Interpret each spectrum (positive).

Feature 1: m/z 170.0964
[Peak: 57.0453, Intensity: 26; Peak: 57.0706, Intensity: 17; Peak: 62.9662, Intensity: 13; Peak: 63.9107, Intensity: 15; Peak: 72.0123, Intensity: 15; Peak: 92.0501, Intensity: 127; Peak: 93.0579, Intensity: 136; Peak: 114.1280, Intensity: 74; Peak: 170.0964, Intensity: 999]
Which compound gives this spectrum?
The ion is C12H12N+. Class: Benzene and substituted derivatives. Confidence 1.00. It comes off at 448 s.
Annotated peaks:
170.0964: C12H12N+ (precursor)
93.0579: C6H7N+•
92.0501: C6H6N+ (C6H6 lost)

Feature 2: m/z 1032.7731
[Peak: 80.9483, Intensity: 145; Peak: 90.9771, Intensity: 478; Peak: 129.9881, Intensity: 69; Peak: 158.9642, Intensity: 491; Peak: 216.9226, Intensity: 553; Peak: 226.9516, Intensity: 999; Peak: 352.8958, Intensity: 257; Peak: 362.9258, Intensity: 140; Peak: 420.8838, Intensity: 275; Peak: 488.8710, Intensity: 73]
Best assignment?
No annotation. It comes off at 451 s.

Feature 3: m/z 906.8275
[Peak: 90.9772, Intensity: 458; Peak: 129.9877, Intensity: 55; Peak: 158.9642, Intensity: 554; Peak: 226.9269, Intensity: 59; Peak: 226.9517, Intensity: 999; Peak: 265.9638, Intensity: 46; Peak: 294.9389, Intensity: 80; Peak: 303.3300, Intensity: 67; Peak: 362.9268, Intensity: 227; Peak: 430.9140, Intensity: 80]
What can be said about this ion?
Unknown. It comes off at 404 s.

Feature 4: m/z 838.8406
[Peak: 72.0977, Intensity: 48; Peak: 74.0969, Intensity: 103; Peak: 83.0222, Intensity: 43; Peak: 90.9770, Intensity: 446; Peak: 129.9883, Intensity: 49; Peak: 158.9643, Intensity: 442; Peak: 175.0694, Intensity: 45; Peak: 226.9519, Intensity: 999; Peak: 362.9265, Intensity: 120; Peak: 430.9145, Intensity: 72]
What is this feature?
Not annotated. It comes off at 378 s.

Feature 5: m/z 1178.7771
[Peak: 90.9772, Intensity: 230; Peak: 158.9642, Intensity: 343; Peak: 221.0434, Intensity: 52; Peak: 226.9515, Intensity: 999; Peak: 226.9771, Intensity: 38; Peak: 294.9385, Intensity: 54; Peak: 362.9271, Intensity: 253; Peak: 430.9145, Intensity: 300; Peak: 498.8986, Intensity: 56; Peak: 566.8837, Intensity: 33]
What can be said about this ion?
Not annotated. It comes off at 448 s.

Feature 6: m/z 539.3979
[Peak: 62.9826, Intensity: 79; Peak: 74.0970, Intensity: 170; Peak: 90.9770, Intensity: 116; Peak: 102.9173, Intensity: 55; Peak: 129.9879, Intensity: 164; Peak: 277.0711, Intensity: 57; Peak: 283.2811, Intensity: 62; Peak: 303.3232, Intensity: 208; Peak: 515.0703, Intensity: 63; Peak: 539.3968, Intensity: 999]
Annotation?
No annotation. It comes off at 451 s.

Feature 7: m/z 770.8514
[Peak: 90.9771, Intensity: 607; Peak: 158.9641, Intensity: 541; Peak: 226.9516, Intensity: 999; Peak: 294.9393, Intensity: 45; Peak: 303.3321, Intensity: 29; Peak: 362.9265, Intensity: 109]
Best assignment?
Unassigned. It comes off at 441 s.

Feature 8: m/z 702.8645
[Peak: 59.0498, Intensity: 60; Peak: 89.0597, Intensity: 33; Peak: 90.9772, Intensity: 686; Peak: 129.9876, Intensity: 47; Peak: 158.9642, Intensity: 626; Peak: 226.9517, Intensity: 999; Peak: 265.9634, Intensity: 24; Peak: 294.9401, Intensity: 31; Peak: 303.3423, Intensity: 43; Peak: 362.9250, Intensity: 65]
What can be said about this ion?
Unassigned. It comes off at 401 s.

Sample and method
Sample origin: Bacillus subtilis
Treatment: untreated control
Dataset: ChemProp2-Xenobiotic Metabolism
Tags: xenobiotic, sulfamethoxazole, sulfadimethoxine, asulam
